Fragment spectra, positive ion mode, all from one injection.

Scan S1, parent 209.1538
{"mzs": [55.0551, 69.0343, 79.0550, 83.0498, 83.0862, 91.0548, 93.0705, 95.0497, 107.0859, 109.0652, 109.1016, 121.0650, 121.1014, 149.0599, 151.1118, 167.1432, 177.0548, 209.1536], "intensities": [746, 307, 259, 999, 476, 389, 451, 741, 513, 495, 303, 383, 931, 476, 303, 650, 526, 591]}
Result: Peaks explained: 121.1014 C9H13+, 83.0498 C5H7O+. Composition C13H21O2+; not identified further. Confidence 1.00. Energy setting: 27.5.

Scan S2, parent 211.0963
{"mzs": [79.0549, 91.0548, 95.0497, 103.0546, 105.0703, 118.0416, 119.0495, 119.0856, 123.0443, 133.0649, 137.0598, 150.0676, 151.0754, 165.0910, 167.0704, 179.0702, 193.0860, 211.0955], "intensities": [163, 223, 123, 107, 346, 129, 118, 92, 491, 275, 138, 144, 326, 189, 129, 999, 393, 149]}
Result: Composition C11H15O4+; not identified further. Confidence 1.00. Energy setting: 27.5.

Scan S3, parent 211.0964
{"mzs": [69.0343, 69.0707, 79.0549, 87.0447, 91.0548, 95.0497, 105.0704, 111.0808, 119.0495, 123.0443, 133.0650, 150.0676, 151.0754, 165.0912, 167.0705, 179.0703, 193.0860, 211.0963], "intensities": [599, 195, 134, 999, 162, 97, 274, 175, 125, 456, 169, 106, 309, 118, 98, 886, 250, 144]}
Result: Composition C11H15O4+; not identified further. Confidence 1.00. Energy setting: 27.5.

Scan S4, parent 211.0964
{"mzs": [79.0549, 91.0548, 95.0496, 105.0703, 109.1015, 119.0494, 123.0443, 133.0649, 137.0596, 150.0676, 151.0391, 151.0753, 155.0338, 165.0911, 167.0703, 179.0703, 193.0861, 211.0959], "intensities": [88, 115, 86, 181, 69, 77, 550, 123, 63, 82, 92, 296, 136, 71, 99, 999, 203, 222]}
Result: Composition C11H15O4+; not identified further. Confidence 1.00. Energy setting: 27.5.

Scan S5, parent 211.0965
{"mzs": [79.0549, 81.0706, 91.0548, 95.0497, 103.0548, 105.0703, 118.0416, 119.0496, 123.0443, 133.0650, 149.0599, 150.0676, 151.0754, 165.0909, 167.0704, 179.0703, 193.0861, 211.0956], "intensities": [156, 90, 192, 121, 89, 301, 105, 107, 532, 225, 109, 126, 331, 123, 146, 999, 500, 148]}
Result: Composition C11H15O4+; not identified further. Confidence 1.00. Energy setting: 27.5.

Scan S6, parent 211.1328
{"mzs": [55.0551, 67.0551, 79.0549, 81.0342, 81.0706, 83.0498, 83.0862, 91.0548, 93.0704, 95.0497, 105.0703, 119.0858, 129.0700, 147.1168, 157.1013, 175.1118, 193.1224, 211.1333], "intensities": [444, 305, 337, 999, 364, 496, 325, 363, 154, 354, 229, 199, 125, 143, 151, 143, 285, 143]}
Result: Main product ions: 83.0498 C5H7O+, 81.0342 C5H5O+. Composition C12H19O3+; not identified further. Confidence 1.00. Energy setting: 27.5.
Structure candidates for C12H18O3 [M+H]+, most likely first: 2-furan-octanoic acid, O=C(O)CCCCCCCc1ccco1: 0.47 | other: 0.53

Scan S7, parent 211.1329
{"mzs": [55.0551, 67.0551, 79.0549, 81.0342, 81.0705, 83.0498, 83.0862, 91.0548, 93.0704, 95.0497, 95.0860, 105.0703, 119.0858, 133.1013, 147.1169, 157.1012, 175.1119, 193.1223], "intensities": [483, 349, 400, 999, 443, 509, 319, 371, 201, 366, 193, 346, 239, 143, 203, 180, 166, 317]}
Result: Main product ions: 91.0548 C7H7+, 83.0498 C5H7O+, 81.0705 C6H9+, 81.0342 C5H5O+, 79.0549 C6H7+, 55.0551 C4H7+. Composition C12H19O3+; not identified further. Confidence 1.00. Energy setting: 27.5.
Structure candidates for C12H18O3 [M+H]+, most likely first: 2-furan-octanoic acid, O=C(O)CCCCCCCc1ccco1: 0.47 | other: 0.53

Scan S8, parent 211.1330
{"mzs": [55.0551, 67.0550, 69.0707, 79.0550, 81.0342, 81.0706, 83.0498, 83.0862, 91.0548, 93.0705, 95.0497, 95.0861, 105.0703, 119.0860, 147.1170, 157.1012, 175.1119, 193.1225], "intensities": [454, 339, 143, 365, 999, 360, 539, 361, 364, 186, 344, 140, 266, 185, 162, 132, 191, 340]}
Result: Composition C12H19O3+; not identified further. Confidence 1.00. Energy setting: 27.5.
Structure candidates for C12H18O3 [M+H]+, most likely first: 2-furan-octanoic acid, O=C(O)CCCCCCCc1ccco1: 0.47 | other: 0.53

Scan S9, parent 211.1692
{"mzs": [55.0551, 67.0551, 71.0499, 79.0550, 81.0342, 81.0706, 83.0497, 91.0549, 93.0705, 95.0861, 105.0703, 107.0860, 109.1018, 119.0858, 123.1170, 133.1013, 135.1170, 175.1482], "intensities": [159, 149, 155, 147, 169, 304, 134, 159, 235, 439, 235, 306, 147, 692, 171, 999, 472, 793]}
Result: Ion C13H23O2+, likely [M+H]+ of C13H22O2; structure open. Confidence 0.92. Energy setting: 27.5.

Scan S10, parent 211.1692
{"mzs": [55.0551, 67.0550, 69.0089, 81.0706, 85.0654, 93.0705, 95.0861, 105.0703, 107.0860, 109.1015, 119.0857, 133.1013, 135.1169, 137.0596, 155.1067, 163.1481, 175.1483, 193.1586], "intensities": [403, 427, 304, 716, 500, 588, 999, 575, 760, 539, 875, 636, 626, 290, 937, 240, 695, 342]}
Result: Ion C13H23O2+, likely [M+H]+ of C13H22O2; structure open. Confidence 0.95. Energy setting: 27.5.

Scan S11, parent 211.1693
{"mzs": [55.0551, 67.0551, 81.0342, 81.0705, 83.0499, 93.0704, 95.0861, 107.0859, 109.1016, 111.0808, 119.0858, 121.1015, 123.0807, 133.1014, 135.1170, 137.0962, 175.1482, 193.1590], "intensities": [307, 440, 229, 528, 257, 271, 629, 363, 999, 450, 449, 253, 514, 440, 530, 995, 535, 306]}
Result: Main product ions: 175.1482 C13H19+, 137.0962 C9H13O+, 135.1170 C10H15+, 109.1016 C8H13+, 95.0861 C7H11+, 81.0705 C6H9+. Composition C13H23O2+; not identified further. Confidence 1.00. Energy setting: 27.5.

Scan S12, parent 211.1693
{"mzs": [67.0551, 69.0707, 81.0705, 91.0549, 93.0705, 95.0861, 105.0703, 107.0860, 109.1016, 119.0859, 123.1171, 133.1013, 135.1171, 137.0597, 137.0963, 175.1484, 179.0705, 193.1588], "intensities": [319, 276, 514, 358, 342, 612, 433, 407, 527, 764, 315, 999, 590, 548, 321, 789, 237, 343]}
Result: Ion C13H23O2+, likely [M+H]+ of C13H22O2; structure open. Confidence 0.90. Energy setting: 27.5.

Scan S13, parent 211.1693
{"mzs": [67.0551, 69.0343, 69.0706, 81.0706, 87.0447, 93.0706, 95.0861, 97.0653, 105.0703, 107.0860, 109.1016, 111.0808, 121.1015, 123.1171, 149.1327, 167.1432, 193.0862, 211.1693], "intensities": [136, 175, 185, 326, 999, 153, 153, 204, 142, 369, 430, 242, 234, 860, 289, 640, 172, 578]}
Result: Composition C13H23O2+; not identified further. Confidence 0.96. Energy setting: 27.5.

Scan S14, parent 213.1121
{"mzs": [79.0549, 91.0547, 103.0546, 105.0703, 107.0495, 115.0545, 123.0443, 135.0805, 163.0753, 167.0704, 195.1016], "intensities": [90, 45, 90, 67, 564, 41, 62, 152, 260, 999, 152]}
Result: Composition C11H17O4+; not identified further. Class: Phenols. Confidence 1.00. Energy setting: 27.5.

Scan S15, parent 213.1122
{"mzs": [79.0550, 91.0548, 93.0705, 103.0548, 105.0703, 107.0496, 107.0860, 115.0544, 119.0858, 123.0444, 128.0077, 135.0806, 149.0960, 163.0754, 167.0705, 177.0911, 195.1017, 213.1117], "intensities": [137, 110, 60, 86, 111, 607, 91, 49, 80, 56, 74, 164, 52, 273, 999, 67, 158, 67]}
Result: Composition C11H17O4+; not identified further. Confidence 1.00. Energy setting: 27.5.

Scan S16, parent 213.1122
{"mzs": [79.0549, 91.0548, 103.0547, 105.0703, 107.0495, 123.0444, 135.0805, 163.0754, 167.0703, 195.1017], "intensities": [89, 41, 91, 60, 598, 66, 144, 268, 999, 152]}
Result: Fragment formulas: 167.0703 C9H11O3+, 107.0495 C7H7O+. Composition C11H17O4+; not identified further. Class: Phenols. Confidence 1.00. Energy setting: 27.5.

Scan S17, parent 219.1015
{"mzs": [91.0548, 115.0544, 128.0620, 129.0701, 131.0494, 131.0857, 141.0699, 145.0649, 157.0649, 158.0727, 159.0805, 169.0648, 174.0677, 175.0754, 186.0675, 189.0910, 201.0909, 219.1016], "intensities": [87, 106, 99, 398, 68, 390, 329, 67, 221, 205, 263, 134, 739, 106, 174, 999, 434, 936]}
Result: Composition C13H15O3+; not identified further. Confidence 1.00. Energy setting: 27.5.

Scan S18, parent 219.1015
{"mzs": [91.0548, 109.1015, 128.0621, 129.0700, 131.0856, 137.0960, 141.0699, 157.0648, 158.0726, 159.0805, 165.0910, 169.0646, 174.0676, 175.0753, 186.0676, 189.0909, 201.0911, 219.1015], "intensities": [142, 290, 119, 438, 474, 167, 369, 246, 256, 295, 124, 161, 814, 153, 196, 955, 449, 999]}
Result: Composition C13H15O3+; not identified further. Confidence 1.00. Energy setting: 27.5.

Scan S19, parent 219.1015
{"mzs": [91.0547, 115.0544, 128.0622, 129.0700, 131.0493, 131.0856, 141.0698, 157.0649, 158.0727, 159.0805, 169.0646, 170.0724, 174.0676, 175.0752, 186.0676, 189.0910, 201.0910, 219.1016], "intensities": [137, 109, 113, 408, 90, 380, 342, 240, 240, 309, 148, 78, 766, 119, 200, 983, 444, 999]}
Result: Main product ions: 201.0910 C13H13O2+, 189.0910 C12H13O2+. Composition C13H15O3+; not identified further. Confidence 1.00. Energy setting: 27.5.

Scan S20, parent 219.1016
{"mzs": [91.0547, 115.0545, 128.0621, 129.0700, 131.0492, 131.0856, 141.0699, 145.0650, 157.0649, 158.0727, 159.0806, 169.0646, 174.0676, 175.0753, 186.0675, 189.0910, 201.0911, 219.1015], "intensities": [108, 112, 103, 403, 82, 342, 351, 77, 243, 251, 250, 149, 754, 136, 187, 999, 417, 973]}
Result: Fragment formulas: 201.0911 C13H13O2+, 189.0910 C12H13O2+, 129.0700 C10H9+. Composition C13H15O3+; not identified further. Confidence 1.00. Energy setting: 27.5.

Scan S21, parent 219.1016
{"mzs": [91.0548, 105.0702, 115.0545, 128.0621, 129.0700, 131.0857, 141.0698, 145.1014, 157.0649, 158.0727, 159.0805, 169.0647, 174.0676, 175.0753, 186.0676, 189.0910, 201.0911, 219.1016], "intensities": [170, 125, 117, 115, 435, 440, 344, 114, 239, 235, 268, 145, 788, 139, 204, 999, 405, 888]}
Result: Composition C13H15O3+; not identified further. Confidence 1.00. Energy setting: 27.5.

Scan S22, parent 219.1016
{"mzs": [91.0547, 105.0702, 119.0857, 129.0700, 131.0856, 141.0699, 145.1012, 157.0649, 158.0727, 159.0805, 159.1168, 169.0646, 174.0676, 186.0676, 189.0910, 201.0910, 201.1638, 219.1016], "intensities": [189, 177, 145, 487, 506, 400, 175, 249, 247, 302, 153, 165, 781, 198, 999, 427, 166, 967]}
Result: Composition C13H15O3+; not identified further. Confidence 1.00. Energy setting: 27.5.

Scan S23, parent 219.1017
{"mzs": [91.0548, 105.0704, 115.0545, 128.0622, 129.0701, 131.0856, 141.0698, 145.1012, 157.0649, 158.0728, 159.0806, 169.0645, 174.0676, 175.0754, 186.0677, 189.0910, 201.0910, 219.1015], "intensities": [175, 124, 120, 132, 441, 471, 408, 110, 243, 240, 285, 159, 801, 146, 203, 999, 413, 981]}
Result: Composition C13H15O3+; not identified further. Confidence 1.00. Energy setting: 27.5.

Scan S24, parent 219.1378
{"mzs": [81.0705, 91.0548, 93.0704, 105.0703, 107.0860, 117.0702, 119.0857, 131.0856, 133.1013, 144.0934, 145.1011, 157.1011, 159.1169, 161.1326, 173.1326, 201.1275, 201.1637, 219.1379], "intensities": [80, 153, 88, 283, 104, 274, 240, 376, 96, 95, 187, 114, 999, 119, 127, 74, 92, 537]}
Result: Composition C14H19O2+; not identified further. Confidence 1.00. Energy setting: 27.5.

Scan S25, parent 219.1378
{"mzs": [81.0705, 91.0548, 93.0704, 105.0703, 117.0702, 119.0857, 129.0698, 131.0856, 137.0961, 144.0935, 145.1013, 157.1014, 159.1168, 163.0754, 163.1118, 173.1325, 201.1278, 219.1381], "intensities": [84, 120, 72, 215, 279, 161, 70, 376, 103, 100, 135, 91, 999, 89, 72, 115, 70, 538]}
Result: Composition C14H19O2+; not identified further. Confidence 1.00. Energy setting: 27.5.

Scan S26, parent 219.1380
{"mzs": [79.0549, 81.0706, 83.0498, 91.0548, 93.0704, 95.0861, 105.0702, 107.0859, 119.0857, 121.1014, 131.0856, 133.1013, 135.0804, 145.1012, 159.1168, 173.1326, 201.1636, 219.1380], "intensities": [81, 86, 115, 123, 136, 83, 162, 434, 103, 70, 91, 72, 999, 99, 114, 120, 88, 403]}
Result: Composition C14H19O2+; not identified further. Confidence 1.00. Energy setting: 27.5.

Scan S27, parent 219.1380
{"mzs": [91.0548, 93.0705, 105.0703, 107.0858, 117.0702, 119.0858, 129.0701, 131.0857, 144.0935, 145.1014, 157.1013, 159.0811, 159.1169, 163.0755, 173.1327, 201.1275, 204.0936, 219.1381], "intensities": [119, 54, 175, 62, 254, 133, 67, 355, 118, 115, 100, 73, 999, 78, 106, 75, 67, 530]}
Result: Fragment formulas: 159.1169 C12H15+, 131.0857 C10H11+, 119.0858 C9H11+, 117.0702 C9H9+, 105.0703 C8H9+, 91.0548 C7H7+. Composition C14H19O2+; not identified further. Confidence 1.00. Energy setting: 27.5.

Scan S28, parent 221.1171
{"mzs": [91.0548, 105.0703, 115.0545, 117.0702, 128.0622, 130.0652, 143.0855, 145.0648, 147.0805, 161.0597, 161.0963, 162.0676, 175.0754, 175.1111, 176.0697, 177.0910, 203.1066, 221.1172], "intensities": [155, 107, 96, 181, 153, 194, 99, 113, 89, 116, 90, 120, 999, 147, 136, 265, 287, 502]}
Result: Fragment formulas: 203.1066 C13H15O2+, 175.0754 C11H11O2+. Composition C13H17O3+; not identified further. Confidence 1.00. Energy setting: 27.5.

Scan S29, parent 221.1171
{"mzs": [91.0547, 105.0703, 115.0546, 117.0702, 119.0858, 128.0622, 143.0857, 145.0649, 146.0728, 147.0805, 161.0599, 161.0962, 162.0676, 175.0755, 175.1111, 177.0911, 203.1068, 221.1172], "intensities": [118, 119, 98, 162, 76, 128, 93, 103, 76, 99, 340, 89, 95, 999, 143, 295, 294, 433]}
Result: Composition C13H17O3+; not identified further. Confidence 1.00. Energy setting: 27.5.

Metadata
Organism listed for the study: Schisandra chinensis
MS platform: Q Exactive
Project: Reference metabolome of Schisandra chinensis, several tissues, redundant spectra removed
